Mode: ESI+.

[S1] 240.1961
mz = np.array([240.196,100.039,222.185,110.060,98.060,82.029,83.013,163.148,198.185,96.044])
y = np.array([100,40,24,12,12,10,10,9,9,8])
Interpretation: The ion is C14H26NO2+. Observed at 436 s.
Annotated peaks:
82.029 C4H4NO+
83.013 C4H3O2+
96.044 C5H6NO+
98.060 C5H8NO+
100.039 C4H6NO2+
110.060 C6H8NO+
163.148 C12H19+ (loss of C2H7NO2)
198.185 C12H24NO+ (loss of C2H2O)
222.185 C14H24NO+ (loss of H2O)
240.196 precursor

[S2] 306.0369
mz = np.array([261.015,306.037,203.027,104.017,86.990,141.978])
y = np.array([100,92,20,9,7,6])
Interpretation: Likely formula C13H11N3O2S2 ([M+H]+, ion C13H12N3O2S2+). Observed at 409 s.
Annotated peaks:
86.990 C3H3OS+
104.017 C3H6NOS+
141.978 C5H4NS2+
203.027 C10H7N2OS+
261.015 C12H9N2OS2+ (loss of CH3NO)
306.037 precursor

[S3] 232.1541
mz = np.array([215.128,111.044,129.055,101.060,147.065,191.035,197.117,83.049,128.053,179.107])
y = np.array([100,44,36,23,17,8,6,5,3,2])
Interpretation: The ion is C11H22NO4+. Observed at 411 s.
Annotated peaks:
83.049 C5H7O+
101.060 C5H9O2+
111.044 C6H7O2+
129.055 C6H9O3+
147.065 C6H11O4+ (loss of C5H11N)
197.117 C11H17O3+ (loss of H2O + NH3)
215.128 C11H19O4+ (loss of NH3)

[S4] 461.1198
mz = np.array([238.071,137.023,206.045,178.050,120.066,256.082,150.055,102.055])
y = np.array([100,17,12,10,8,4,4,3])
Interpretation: Likely formula C21H20N2O10 ([M+H]+, ion C21H21N2O10+). Likely class: Benzene and substituted derivatives. Observed at 398 s.
Candidates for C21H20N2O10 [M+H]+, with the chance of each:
C=C(NC(=O)c1cccc(O)c1O)C(=O)OCC(NC(=O)c1cccc(O)c1O)C(=O)OC: 0.46
O=C1CC(NC(=O)c2cccc(O)c2O)COC(=O)C(NC(=O)c2cccc(O)c2O)CO1 (in silico): 0.03
something else: 0.51
Annotated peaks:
120.066 C4H10NO3+
137.023 C7H5O3+
178.050 C9H8NO3+
206.045 C10H8NO4+
238.071 C11H12NO5+

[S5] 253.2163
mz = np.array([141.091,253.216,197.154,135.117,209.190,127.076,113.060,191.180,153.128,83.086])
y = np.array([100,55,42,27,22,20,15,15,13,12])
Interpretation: The ion is C16H29O2+. Observed at 453 s.
Annotated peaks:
83.086 C6H11+
113.060 C6H9O2+
127.076 C7H11O2+
135.117 C10H15+
141.091 C8H13O2+
153.128 C10H17O+
191.180 C14H23+ (loss of C2H6O2)
197.154 C12H21O2+ (loss of C4H8)
209.190 C14H25O+ (loss of C2H4O)
253.216 precursor

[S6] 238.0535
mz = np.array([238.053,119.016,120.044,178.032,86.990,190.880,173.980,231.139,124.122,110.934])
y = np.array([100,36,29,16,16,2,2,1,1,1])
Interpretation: Likely formula C11H11NO3S ([M+H]+, ion C11H12NO3S+). Likely class: Carboxylic acids and derivatives. Observed at 449 s.
Candidates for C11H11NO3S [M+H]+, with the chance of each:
COC(=O)C1CSC(c2ccccc2O)=N1: 0.46
something else: 0.54
Annotated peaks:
86.990 C3H3OS+
119.016 C4H7O2S+
120.044 C7H6NO+
178.032 C9H8NOS+ (loss of C2H4O2)
238.053 precursor

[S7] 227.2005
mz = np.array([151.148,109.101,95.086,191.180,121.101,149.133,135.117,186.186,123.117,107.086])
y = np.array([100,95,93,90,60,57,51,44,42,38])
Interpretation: The ion is C14H27O2+. Observed at 456 s.
Annotated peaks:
95.086 C7H11+
107.086 C8H11+
109.101 C8H13+
121.101 C9H13+
123.117 C9H15+
149.133 C11H17+ (loss of C3H10O2)
151.148 C11H19+ (loss of C3H8O2)
191.180 C14H23+ (loss of 2 H2O)

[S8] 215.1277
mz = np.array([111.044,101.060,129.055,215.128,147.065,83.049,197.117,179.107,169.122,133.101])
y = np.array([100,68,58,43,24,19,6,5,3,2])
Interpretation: The ion is C11H19O4+. Observed at 411 s.
Annotated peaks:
83.049 C5H7O+
101.060 C5H9O2+
111.044 C6H7O2+
129.055 C6H9O3+ (loss of C5H10O)
147.065 C6H11O4+ (loss of C5H8)
179.107 C11H15O2+ (loss of 2 H2O)
197.117 C11H17O3+ (loss of H2O)
215.128 precursor

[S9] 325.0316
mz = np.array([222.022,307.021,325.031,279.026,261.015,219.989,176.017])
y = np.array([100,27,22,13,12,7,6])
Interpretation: Likely formula C13H12N2O4S2 ([M+H]+, ion C13H13N2O4S2+). Observed at 404 s.
Candidates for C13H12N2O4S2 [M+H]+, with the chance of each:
O=C(NC(CS)C(=O)O)c1csc(-c2ccccc2O)n1 (in silico): 0.18
something else: 0.82
Annotated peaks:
176.017 C9H6NOS+
219.989 C10H6NOS2+
222.022 C10H8NO3S+
261.015 C12H9N2OS2+ (loss of CH2O2 + H2O)
279.026 C12H11N2O2S2+ (loss of CH2O2)
307.021 C13H11N2O3S2+ (loss of H2O)
325.031 precursor

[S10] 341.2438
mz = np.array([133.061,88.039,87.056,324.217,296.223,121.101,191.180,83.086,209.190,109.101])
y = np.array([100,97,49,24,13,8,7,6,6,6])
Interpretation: Likely formula C18H32N2O4 ([M+H]+, ion C18H33N2O4+). Likely class: Carboxylic acids and derivatives. Observed at 451 s.
Annotated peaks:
83.086 C6H11+
87.056 C3H7N2O+
88.039 C3H6NO2+
109.101 C8H13+
121.101 C9H13+
133.061 C4H9N2O3+
191.180 C14H23+
209.190 C14H25O+
296.223 C17H30NO3+ (loss of CH3NO)
324.217 C18H30NO4+ (loss of NH3)

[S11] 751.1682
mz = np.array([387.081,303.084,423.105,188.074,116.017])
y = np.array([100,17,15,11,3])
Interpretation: Unknown. Observed at 441 s.

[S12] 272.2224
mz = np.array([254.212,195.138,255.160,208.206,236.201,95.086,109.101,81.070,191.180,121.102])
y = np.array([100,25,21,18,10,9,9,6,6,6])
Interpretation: Likely formula C15H29NO3 ([M+H]+, ion C15H30NO3+). Observed at 433 s.
Candidates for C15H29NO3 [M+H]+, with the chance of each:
15-amino-15-oxopentadecanoic acid, NC(=O)CCCCCCCCCCCCCC(=O)O (in silico): 0.16
something else: 0.84
Annotated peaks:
81.070 C6H9+
95.086 C7H11+
109.101 C8H13+
121.102 C9H13+
191.180 C14H23+ (loss of CH7NO3)
195.138 C12H19O2+ (loss of C3H11NO)
208.206 C14H26N+ (loss of CH2O2 + H2O)
236.201 C15H26NO+ (loss of 2 H2O)
254.212 C15H28NO2+ (loss of H2O)

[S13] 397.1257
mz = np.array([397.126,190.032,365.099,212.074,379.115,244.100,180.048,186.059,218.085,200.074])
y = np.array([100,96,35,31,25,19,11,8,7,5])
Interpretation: Likely formula C18H24N2O4S2 ([M+H]+, ion C18H25N2O4S2+). Observed at 445 s.
Candidates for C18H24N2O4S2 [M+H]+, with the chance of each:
COC(=O)C(C)(C)C(O)C1CSC(C2CSC(c3ccccc3O)=N2)N1 (in silico): 0.06
COC(=O)C(C)CC(O)C1CSC(C2CSC(c3ccccc3O)=N2)N1 (in silico): 0.05
COC(=O)CCCC(O)C1CSC(C2CSC(c3ccccc3O)=N2)N1 (in silico): 0.03
something else: 0.86
Annotated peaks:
180.048 C9H10NOS+
186.059 C8H12NO2S+
190.032 C10H8NOS+
200.074 C9H14NO2S+
212.074 C10H14NO2S+
218.085 C9H16NO3S+
244.100 C11H18NO3S+
365.099 C17H21N2O3S2+ (loss of CH4O)
379.115 C18H23N2O3S2+ (loss of H2O)
397.126 precursor

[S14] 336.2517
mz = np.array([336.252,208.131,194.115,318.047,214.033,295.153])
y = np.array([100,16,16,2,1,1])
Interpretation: The ion is C18H35NNaO3+. Observed at 447 s.
Candidates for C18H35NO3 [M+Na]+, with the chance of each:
N-palmitoylglycine, CCCCCCCCCCCCCCCC(=O)NCC(=O)O: 0.34
something else: 0.66
Annotated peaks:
194.115 C9H17NNaO2+
208.131 C10H19NNaO2+
336.252 precursor

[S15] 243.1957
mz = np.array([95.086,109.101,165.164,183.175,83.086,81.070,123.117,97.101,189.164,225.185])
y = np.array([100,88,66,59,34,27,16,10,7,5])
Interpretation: The ion is C14H27O3+. Observed at 461 s.
Candidates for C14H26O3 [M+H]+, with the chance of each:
[(Z)-12-hydroxydodec-9-enyl] acetate, CC(=O)OCCCCCCCCC=CCCO: 0.15
something else: 0.85
Annotated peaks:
81.070 C6H9+
83.086 C6H11+
95.086 C7H11+
97.101 C7H13+
109.101 C8H13+
123.117 C9H15+
165.164 C12H21+ (loss of C2H6O3)
183.175 C12H23O+ (loss of C2H4O2)
189.164 C14H21+ (loss of 3 H2O)
225.185 C14H25O2+ (loss of H2O)

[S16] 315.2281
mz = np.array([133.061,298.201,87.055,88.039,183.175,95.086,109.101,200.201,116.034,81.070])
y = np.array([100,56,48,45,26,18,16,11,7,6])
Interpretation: Likely formula C16H30N2O4 ([M+H]+, ion C16H31N2O4+). Likely class: Carboxylic acids and derivatives. Observed at 442 s.
Annotated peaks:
81.070 C6H9+
87.055 C3H7N2O+
88.039 C3H6NO2+
95.086 C7H11+
109.101 C8H13+
116.034 C4H6NO3+
133.061 C4H9N2O3+
183.175 C12H23O+
200.201 C12H26NO+
298.201 C16H28NO4+ (loss of NH3)

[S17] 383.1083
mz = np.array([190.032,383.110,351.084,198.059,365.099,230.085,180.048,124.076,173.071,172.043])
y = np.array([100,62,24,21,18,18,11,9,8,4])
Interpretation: Likely formula C17H22N2O4S2 ([M+H]+, ion C17H23N2O4S2+). Observed at 437 s.
Candidates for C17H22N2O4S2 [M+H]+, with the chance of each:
COC(=O)CCC(O)C1CSC(C2CSC(c3ccccc3O)=N2)N1 (in silico): 0.11
COC(=O)C(C)C(O)C1CSC(C2CSC(c3ccccc3O)=N2)N1 (in silico): 0.07
something else: 0.82
Annotated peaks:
124.076 C7H10NO+
173.071 C10H9N2O+
180.048 C9H10NOS+
190.032 C10H8NOS+
198.059 C9H12NO2S+
230.085 C10H16NO3S+
351.084 C16H19N2O3S2+ (loss of CH4O)
365.099 C17H21N2O3S2+ (loss of H2O)
383.110 precursor

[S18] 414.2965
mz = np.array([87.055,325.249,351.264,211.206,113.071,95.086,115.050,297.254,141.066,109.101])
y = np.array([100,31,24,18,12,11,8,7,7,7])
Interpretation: Likely formula C21H39N3O5 ([M+H]+, ion C21H40N3O5+). Likely class: Carboxylic acids and derivatives. Observed at 457 s.
Annotated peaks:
87.055 C3H7N2O+
95.086 C7H11+
109.101 C8H13+
113.071 C5H9N2O+
115.050 C4H7N2O2+
141.066 C6H9N2O2+
211.206 C14H27O+
297.254 C17H33N2O2+
325.249 C18H33N2O3+ (loss of C3H7NO2)
351.264 C20H35N2O3+ (loss of CH5NO2)

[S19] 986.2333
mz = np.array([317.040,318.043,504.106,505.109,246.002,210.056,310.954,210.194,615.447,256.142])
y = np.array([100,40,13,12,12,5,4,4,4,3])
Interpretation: No annotation. Observed at 430 s.

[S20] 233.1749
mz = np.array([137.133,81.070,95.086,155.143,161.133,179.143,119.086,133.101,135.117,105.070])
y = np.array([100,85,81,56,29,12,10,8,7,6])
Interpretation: Likely formula C12H24O4 ([M+H]+, ion C12H25O4+). Observed at 406 s.
Candidates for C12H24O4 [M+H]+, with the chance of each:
3,11-Dihydroxydodecanoic acid, CC(O)CCCCCCCC(O)CC(=O)O: 0.04
3,12-dihydroxylauric acid, O=C(O)CC(O)CCCCCCCCCO: 0.03
3,9-dihydroxydodecanoic acid, CCCC(O)CCCCCC(O)CC(=O)O: 0.03
something else: 0.90
Annotated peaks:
81.070 C6H9+
95.086 C7H11+
105.070 C8H9+
119.086 C9H11+
133.101 C10H13+
135.117 C10H15+ (loss of C2H10O4)
137.133 C10H17+ (loss of C2H8O4)
155.143 C10H19O+ (loss of C2H6O3)
161.133 C12H17+ (loss of H8O4)
179.143 C12H19O+ (loss of 3 H2O)

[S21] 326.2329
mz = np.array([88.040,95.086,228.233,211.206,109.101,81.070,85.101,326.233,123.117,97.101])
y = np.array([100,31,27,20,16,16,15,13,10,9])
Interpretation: The ion is C18H32NO4+. Observed at 463 s.
Annotated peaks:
81.070 C6H9+
85.101 C6H13+
88.040 C3H6NO2+
95.086 C7H11+
97.101 C7H13+
109.101 C8H13+
123.117 C9H15+
211.206 C14H27O+
228.233 C14H30NO+ (loss of C4H2O3)
326.233 precursor

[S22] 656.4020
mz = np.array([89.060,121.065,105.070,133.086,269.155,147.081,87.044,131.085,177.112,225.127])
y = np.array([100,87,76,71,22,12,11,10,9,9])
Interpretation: Likely formula C34H54O11 ([M+NH4]+, ion C34H58NO11+). Observed at 448 s.
Candidates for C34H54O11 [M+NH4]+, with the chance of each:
CC(c1ccccc1)c1ccc(OCCOCCOCCOCCOCCOCCOCCOCCOCCOCCO)cc1 (in silico): 0.08
CC(c1ccccc1)c1ccccc1OCCOCCOCCOCCOCCOCCOCCOCCOCCOCCO (in silico): 0.03
something else: 0.89
Annotated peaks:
87.044 C4H7O2+
89.060 C4H9O2+
105.070 C8H9+
121.065 C8H9O+
131.085 C10H11+
133.086 C6H13O3+
147.081 C10H11O+
177.112 C8H17O4+
269.155 C18H21O2+

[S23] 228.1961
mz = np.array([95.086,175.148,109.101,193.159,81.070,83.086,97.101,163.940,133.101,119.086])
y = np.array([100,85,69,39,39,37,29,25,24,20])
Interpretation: The ion is C13H26NO2+. Likely class: Fatty Acyls. Observed at 422 s.
Annotated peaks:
81.070 C6H9+
83.086 C6H11+
95.086 C7H11+
97.101 C7H13+
109.101 C8H13+
119.086 C9H11+
133.101 C10H13+ (loss of C3H13NO2)
175.148 C13H19+ (loss of 2 H2O + NH3)
193.159 C13H21O+ (loss of H2O + NH3)

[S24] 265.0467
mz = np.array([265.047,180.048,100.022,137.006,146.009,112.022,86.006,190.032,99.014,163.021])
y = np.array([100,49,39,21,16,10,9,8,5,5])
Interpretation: Likely formula C12H12N2OS2 ([M+H]+, ion C12H13N2OS2+). Likely class: Phenols. Observed at 446 s.
Candidates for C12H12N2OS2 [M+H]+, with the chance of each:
Oc1ccccc1C1=NC(C2N=CCS2)CS1 (in silico): 0.15
something else: 0.85
Annotated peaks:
86.006 C3H4NS+
100.022 C4H6NS+
112.022 C5H6NS+
137.006 C7H5OS+
146.009 C5H8NS2+
163.021 C9H7OS+
180.048 C9H10NOS+ (loss of C3H3NS)
190.032 C10H8NOS+ (loss of C2H5NS)
265.047 precursor

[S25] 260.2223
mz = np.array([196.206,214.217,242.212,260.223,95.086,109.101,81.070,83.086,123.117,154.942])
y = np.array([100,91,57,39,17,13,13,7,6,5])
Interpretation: Likely formula C14H29NO3 ([M+H]+, ion C14H30NO3+). Likely class: Carboxylic acids and derivatives. Observed at 397 s.
Candidates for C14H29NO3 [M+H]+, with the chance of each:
NC(CCCCCCCCCCCCO)C(=O)O (in silico): 0.09
CCCCCCCCCCCC(O)C(N)C(=O)O (in silico): 0.08
something else: 0.83
Annotated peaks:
81.070 C6H9+
83.086 C6H11+
95.086 C7H11+
109.101 C8H13+
123.117 C9H15+
196.206 C13H26N+ (loss of CH2O2 + H2O)
214.217 C13H28NO+ (loss of CH2O2)
242.212 C14H28NO2+ (loss of H2O)
260.223 precursor

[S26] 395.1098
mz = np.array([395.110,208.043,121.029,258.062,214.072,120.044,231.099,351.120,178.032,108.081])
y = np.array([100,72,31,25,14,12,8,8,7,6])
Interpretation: Likely formula C18H22N2O4S2 ([M+H]+, ion C18H23N2O4S2+). Likely class: Carboxylic acids and derivatives. Observed at 457 s.
Candidates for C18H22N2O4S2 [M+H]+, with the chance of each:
CC1(C(=O)O)CSC(C(C)(C)C(O)C2CSC(c3ccccc3O)=N2)=N1 (in silico): 0.06
CC1(C(=O)O)CSC(C(C)(C)C(S)C2COC(c3ccccc3O)=N2)=N1 (in silico): 0.04
something else: 0.90
Annotated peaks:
108.081 C7H10N+
120.044 C7H6NO+
121.029 C7H5O2+
178.032 C9H8NOS+
208.043 C10H10NO2S+
214.072 C10H16NS2+
231.099 C10H19N2S2+
258.062 C11H16NO2S2+
351.120 C17H23N2O2S2+ (loss of CO2)
395.110 precursor

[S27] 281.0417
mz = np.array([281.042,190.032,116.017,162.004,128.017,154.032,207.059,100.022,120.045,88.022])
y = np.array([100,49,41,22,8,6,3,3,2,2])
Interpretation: Likely formula C12H12N2O2S2 ([M+H]+, ion C12H13N2O2S2+). Observed at 416 s.
Annotated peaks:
100.022 C4H6NS+
116.017 C4H6NOS+
120.045 C7H6NO+
128.017 C5H6NOS+
154.032 C7H8NOS+
162.004 C5H8NOS2+
190.032 C10H8NOS+ (loss of C2H5NOS)
207.059 C10H11N2OS+ (loss of C2H2OS)
281.042 precursor

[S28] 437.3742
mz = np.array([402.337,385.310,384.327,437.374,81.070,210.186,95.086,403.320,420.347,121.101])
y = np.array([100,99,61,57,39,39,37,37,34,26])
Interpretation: Level 4: C26H48N2O3 | [M+H]+. Observed at 466 s.
Annotated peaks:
81.070 C6H9+
95.086 C7H11+
121.101 C9H13+
210.186 C13H24NO+
384.327 C26H42NO+ (loss of 2 H2O + NH3)
402.337 C26H44NO2+ (loss of H2O + NH3)
420.347 C26H46NO3+ (loss of NH3)
437.374 precursor

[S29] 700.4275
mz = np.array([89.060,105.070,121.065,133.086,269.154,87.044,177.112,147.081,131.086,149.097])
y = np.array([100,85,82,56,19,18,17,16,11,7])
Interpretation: Likely formula C36H58O12 ([M+NH4]+, ion C36H62NO12+). Observed at 447 s.
Annotated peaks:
87.044 C4H7O2+
89.060 C4H9O2+
105.070 C8H9+
121.065 C8H9O+
131.086 C10H11+
133.086 C6H13O3+
147.081 C10H11O+
149.097 C10H13O+
177.112 C8H17O4+
269.154 C18H21O2+

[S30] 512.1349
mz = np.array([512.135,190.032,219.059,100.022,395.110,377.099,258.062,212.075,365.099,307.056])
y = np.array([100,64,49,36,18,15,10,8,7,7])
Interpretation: Likely formula C22H29N3O5S3 ([M+H]+, ion C22H30N3O5S3+). Likely class: Carboxylic acids and derivatives. Observed at 463 s.
Annotated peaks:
100.022 C4H6NS+
190.032 C10H8NOS+
212.075 C10H14NO2S+
219.059 C11H11N2OS+
258.062 C11H16NO2S2+
307.056 C14H15N2O2S2+
365.099 C17H21N2O3S2+
377.099 C18H21N2O3S2+
395.110 C18H23N2O4S2+
512.135 precursor

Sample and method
Sample origin: Escherichia coli
Acquired on: Q Exactive
Method: chelomics with zinc
Strain: Nissle
Material: culture extract
Treatment: domoic acid
Title: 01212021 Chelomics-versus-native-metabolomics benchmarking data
Tags: siderophore, benchmarking, metal-binding, domoic acid
Repository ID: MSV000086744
